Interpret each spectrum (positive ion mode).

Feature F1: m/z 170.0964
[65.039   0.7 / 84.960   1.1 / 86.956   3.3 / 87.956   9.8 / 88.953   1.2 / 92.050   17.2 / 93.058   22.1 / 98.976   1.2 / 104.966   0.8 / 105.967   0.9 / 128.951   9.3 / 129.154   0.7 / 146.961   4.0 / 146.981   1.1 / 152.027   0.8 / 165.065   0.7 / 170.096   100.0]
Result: Composition C12H12N+; not identified further. Class: Benzene and substituted derivatives. Elutes at 6.1 min.
Fragment ions: m/z 92.050 C6H6N+ loss of C6H6; m/z 170.096 C12H12N+ precursor

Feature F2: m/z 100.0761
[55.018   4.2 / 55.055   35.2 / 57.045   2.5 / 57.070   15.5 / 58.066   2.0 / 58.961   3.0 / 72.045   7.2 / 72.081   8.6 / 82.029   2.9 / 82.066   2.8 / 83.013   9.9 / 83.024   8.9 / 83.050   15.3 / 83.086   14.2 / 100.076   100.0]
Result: Composition C5H10NO+; not identified further. Elutes at 6.1 min.
Fragment ions: m/z 55.018 C3H3O+ loss of C2H7N; m/z 55.055 C4H7+ loss of CH3NO; m/z 57.070 C4H9+ loss of HNCO; m/z 58.066 C3H8N+ loss of C2H2O; m/z 72.045 C3H6NO+ loss of C2H4; m/z 72.081 C4H10N+ loss of CO; m/z 82.066 C5H8N+ loss of H2O; m/z 83.050 C5H7O+ loss of NH3; m/z 100.076 C5H10NO+ precursor

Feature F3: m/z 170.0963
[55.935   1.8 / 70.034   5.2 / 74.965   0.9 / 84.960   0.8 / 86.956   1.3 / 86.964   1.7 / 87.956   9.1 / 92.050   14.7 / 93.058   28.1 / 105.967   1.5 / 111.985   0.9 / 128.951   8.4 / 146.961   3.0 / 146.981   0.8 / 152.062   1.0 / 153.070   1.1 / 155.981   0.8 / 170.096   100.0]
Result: Composition C12H12N+; not identified further. Elutes at 6.4 min.
Fragment ions: m/z 92.050 C6H6N+ loss of C6H6; m/z 170.096 C12H12N+ precursor

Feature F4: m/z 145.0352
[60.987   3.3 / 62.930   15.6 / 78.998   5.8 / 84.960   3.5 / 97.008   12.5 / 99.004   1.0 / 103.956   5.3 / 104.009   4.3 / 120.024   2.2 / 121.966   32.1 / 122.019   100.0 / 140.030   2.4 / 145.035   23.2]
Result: No confident match or formula. Elutes at 6.6 min.

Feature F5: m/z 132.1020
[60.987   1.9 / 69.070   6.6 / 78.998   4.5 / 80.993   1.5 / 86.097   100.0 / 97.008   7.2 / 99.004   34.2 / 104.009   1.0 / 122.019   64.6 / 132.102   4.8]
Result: Likely formula C6H13NO2 ([M+H]+, ion C6H14NO2+). Elutes at 6.7 min.
Ranked candidates for C6H13NO2 [M+H]+: Leucine, CC(C)CC(N)C(=O)O (30%); Isoleucine, CCC(C)C(N)C(=O)O (13%); Norleucine, CCCCC(N)C(=O)O (3%); something else (54%)
Fragment ions: m/z 69.070 C5H9+ loss of CH5NO2; m/z 86.097 C5H12N+ loss of CH2O2; m/z 132.102 C6H14NO2+ precursor

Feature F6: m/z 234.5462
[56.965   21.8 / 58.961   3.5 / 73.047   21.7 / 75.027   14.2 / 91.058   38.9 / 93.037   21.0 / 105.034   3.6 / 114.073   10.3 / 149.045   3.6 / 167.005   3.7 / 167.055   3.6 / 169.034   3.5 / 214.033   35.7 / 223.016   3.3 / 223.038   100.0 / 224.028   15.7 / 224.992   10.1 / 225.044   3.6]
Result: Not annotated. Elutes at 6.8 min.

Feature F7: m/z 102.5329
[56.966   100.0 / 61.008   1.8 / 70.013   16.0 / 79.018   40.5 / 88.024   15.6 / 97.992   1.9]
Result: No annotation. Elutes at 6.9 min.

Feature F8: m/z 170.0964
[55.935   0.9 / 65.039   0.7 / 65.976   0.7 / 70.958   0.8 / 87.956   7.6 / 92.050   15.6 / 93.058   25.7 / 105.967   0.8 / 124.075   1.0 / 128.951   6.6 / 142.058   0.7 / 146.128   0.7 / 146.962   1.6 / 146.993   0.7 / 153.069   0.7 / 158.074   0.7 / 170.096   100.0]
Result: Composition C12H12N+; not identified further. Elutes at 7.0 min.
Fragment ions: m/z 92.050 C6H6N+ loss of C6H6; m/z 170.096 C12H12N+ precursor

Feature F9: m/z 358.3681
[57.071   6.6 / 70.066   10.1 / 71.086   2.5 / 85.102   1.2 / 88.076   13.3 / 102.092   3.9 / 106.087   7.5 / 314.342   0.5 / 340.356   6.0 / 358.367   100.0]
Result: Composition C22H48NO2+; not identified further. Elutes at 7.1 min.
Fragment ions: m/z 57.071 C4H9+; m/z 71.086 C5H11+; m/z 85.102 C6H13+; m/z 340.356 C22H46NO+ loss of H2O; m/z 358.367 C22H48NO2+ precursor

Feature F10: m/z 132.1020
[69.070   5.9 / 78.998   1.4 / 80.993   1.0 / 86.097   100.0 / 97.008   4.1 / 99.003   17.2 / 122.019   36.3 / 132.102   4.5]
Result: Likely formula C6H13NO2 ([M+H]+, ion C6H14NO2+). Elutes at 7.1 min.
Ranked candidates for C6H13NO2 [M+H]+: Leucine, CC(C)CC(N)C(=O)O (30%); Isoleucine, CCC(C)C(N)C(=O)O (13%); Norleucine, CCCCC(N)C(=O)O (3%); something else (54%)
Fragment ions: m/z 69.070 C5H9+ loss of CH5NO2; m/z 86.097 C5H12N+ loss of CH2O2; m/z 132.102 C6H14NO2+ precursor

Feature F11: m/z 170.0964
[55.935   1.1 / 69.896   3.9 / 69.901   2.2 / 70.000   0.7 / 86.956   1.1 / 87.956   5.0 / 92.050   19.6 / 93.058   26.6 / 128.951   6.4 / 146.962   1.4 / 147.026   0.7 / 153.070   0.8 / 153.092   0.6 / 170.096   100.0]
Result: Composition C12H12N+; not identified further. Elutes at 7.2 min.
Fragment ions: m/z 92.050 C6H6N+ loss of C6H6; m/z 170.096 C12H12N+ precursor

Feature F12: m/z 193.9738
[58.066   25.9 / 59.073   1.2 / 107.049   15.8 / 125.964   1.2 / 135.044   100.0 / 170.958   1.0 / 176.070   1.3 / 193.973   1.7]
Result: Not annotated. Elutes at 7.3 min.

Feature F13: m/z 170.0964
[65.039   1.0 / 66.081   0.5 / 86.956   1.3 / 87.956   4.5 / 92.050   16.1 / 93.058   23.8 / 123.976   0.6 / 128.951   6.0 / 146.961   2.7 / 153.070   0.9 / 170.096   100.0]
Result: Composition C12H12N+; not identified further. Elutes at 7.4 min.
Fragment ions: m/z 65.039 C5H5+; m/z 92.050 C6H6N+ loss of C6H6; m/z 170.096 C12H12N+ precursor

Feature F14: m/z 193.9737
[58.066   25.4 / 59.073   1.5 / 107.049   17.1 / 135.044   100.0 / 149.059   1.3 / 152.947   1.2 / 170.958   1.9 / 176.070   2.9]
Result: No confident match or formula. Elutes at 7.4 min.

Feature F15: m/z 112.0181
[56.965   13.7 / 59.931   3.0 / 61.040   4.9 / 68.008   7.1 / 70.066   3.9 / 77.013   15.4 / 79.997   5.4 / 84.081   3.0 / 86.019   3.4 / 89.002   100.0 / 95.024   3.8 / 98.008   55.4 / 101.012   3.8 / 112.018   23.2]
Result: No annotation. Elutes at 7.5 min.

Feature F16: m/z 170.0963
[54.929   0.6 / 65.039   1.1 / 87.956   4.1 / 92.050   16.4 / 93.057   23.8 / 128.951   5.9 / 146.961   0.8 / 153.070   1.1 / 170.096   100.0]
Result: Composition C12H12N+; not identified further. Elutes at 7.6 min.
Fragment ions: m/z 65.039 C5H5+; m/z 92.050 C6H6N+ loss of C6H6; m/z 153.070 C12H9+ loss of NH3; m/z 170.096 C12H12N+ precursor

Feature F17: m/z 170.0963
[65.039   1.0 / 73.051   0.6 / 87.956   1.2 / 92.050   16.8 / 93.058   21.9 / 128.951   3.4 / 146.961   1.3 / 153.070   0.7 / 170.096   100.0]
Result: Composition C12H12N+; not identified further. Class: Benzene and substituted derivatives. Elutes at 7.8 min.
Fragment ions: m/z 65.039 C5H5+; m/z 92.050 C6H6N+ loss of C6H6; m/z 170.096 C12H12N+ precursor

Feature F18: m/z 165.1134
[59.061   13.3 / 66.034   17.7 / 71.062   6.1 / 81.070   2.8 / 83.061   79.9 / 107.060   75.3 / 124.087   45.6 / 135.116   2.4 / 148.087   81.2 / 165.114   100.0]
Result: Composition C8H13N4+; not identified further. Elutes at 7.8 min.
Fragment ions: m/z 59.061 C2H7N2+; m/z 66.034 C4H4N+ loss of C4H9N3; m/z 83.061 C4H7N2+ loss of C4H6N2; m/z 107.060 C6H7N2+ loss of C2H6N2; m/z 124.087 C6H10N3+ loss of C2H3N; m/z 148.087 C8H10N3+ loss of NH3; m/z 165.114 C8H13N4+ precursor

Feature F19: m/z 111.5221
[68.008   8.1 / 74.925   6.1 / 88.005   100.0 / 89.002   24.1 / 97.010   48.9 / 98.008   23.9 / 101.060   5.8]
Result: No confident match or formula. Elutes at 7.8 min.

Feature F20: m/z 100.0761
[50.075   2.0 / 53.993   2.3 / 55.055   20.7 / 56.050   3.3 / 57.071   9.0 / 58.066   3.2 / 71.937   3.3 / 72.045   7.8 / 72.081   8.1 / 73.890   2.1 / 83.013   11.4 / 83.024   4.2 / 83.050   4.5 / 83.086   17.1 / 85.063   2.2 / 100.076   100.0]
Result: Composition C5H10NO+; not identified further. Elutes at 7.9 min.
Fragment ions: m/z 55.055 C4H7+ loss of CH3NO; m/z 56.050 C3H6N+ loss of C2H4O; m/z 57.071 C4H9+ loss of HNCO; m/z 58.066 C3H8N+ loss of C2H2O; m/z 72.045 C3H6NO+ loss of C2H4; m/z 72.081 C4H10N+ loss of CO; m/z 83.050 C5H7O+ loss of NH3; m/z 100.076 C5H10NO+ precursor

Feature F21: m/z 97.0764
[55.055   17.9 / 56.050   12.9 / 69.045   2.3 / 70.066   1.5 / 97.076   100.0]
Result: Composition C5H9N2+; not identified further. Elutes at 7.9 min.
Fragment ions: m/z 55.055 C4H7+ loss of CH2N2; m/z 56.050 C3H6N+ loss of C2H3N; m/z 69.045 C3H5N2+ loss of C2H4; m/z 70.066 C4H8N+ loss of HCN; m/z 97.076 C5H9N2+ precursor

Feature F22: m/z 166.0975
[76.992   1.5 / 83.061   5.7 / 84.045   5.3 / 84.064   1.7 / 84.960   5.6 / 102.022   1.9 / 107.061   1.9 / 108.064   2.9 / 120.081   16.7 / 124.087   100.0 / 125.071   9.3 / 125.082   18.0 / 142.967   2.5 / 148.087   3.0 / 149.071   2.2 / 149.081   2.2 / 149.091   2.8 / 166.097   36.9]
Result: Likely formula C8H11N3O ([M+H]+, ion C8H12N3O+). Elutes at 7.9 min.
Ranked candidates for C8H11N3O [M+H]+: N-(2,5-dimethylpyrimidin-4-yl)acetamide, CC(=O)Nc1nc(C)ncc1C (in silico) (9%); CC(=O)Nc1cnc(C)nc1C (in silico) (4%); CC(=O)Nc1nc(C)cnc1C (in silico) (4%); something else (83%)
Fragment ions: m/z 83.061 C4H7N2+ loss of C4H5NO; m/z 84.045 C4H6NO+ loss of C4H6N2; m/z 124.087 C6H10N3+ loss of C2H2O; m/z 125.071 C6H9N2O+ loss of C2H3N; m/z 166.097 C8H12N3O+ precursor

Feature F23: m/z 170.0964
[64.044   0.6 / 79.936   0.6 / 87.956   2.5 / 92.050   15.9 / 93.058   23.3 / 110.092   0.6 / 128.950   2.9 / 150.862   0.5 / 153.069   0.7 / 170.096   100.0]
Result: Composition C12H12N+; not identified further. Elutes at 8.0 min.
Fragment ions: m/z 92.050 C6H6N+ loss of C6H6; m/z 170.096 C12H12N+ precursor

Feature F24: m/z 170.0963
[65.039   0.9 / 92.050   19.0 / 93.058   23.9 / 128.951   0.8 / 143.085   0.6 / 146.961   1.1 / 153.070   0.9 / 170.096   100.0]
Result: Composition C12H12N+; not identified further. Elutes at 8.1 min.
Fragment ions: m/z 92.050 C6H6N+ loss of C6H6; m/z 170.096 C12H12N+ precursor

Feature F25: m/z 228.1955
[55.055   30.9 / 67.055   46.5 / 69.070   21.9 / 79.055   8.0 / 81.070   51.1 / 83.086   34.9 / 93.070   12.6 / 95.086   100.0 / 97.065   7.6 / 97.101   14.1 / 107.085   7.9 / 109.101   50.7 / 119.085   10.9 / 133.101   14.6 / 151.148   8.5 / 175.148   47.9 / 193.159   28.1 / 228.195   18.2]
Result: Composition C13H26NO2+; not identified further. Elutes at 8.2 min.
Fragment ions: m/z 55.055 C4H7+; m/z 67.055 C5H7+; m/z 69.070 C5H9+; m/z 79.055 C6H7+; m/z 81.070 C6H9+; m/z 83.086 C6H11+; m/z 93.070 C7H9+; m/z 95.086 C7H11+; m/z 97.065 C6H9O+; m/z 97.101 C7H13+; m/z 107.085 C8H11+; m/z 109.101 C8H13+; m/z 119.085 C9H11+; m/z 133.101 C10H13+ loss of C3H13NO2; m/z 151.148 C11H19+ loss of C2H7NO2; m/z 175.148 C13H19+ loss of 2 H2O + NH3; m/z 193.159 C13H21O+ loss of H2O + NH3; m/z 228.195 C13H26NO2+ precursor

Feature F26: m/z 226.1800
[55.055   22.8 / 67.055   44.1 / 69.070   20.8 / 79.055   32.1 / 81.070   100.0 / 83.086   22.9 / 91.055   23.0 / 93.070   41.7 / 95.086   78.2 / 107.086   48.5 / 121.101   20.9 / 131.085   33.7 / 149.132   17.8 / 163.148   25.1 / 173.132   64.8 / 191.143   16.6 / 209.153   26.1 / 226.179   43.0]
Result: Composition C13H24NO2+; not identified further. Elutes at 8.2 min.
Fragment ions: m/z 55.055 C4H7+; m/z 67.055 C5H7+; m/z 69.070 C5H9+; m/z 79.055 C6H7+; m/z 81.070 C6H9+; m/z 83.086 C6H11+; m/z 91.055 C7H7+; m/z 93.070 C7H9+; m/z 95.086 C7H11+; m/z 107.086 C8H11+; m/z 121.101 C9H13+; m/z 131.085 C10H11+ loss of C3H13NO2; m/z 149.132 C11H17+ loss of C2H7NO2; m/z 163.148 C12H19+ loss of CH5NO2; m/z 173.132 C13H17+ loss of 2 H2O + NH3; m/z 191.143 C13H19O+ loss of H2O + NH3; m/z 209.153 C13H21O2+ loss of NH3; m/z 226.179 C13H24NO2+ precursor

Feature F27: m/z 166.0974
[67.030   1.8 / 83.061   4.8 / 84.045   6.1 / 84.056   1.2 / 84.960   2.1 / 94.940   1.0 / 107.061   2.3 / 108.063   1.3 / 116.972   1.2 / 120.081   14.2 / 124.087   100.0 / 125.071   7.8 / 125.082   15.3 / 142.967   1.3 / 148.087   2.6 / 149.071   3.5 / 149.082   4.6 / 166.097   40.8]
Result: Likely formula C8H11N3O ([M+H]+, ion C8H12N3O+). Elutes at 8.2 min.
Ranked candidates for C8H11N3O [M+H]+: N-(2,5-dimethylpyrimidin-4-yl)acetamide, CC(=O)Nc1nc(C)ncc1C (in silico) (9%); CC(=O)Nc1cnc(C)nc1C (in silico) (4%); CC(=O)Nc1nc(C)cnc1C (in silico) (4%); something else (83%)
Fragment ions: m/z 83.061 C4H7N2+ loss of C4H5NO; m/z 84.045 C4H6NO+ loss of C4H6N2; m/z 124.087 C6H10N3+ loss of C2H2O; m/z 125.071 C6H9N2O+ loss of C2H3N; m/z 166.097 C8H12N3O+ precursor

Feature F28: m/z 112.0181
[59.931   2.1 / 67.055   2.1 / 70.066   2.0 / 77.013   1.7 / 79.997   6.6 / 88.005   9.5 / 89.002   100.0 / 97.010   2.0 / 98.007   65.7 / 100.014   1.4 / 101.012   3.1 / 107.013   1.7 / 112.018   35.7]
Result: Not annotated. Elutes at 8.3 min.

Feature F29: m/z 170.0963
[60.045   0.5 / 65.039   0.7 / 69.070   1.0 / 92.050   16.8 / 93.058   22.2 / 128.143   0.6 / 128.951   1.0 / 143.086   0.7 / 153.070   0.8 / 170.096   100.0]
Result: Diphenylamine, C12H11N, [M+H]+, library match (level 2). SMILES c1ccc(Nc2ccccc2)cc1. Elutes at 8.3 min.
Fragment ions: m/z 65.039 C5H5+; m/z 92.050 C6H6N+ loss of C6H6; m/z 143.086 C11H11+ loss of HCN; m/z 153.070 C12H9+ loss of NH3; m/z 170.096 C12H12N+ precursor

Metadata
MS platform: Q Exactive Plus
This injection: state: NC; extract: methanol/dichloromethane/ethyl acetate/acetonitrile 1:1:1:1; setting: city: Rural Hall; material: backyard soil; method: C18 reverse phase, positive mode, Q Exactive Plus
Dataset: Universtiy of Oklahoma USA soils 2019
Tags: soil, citizen science
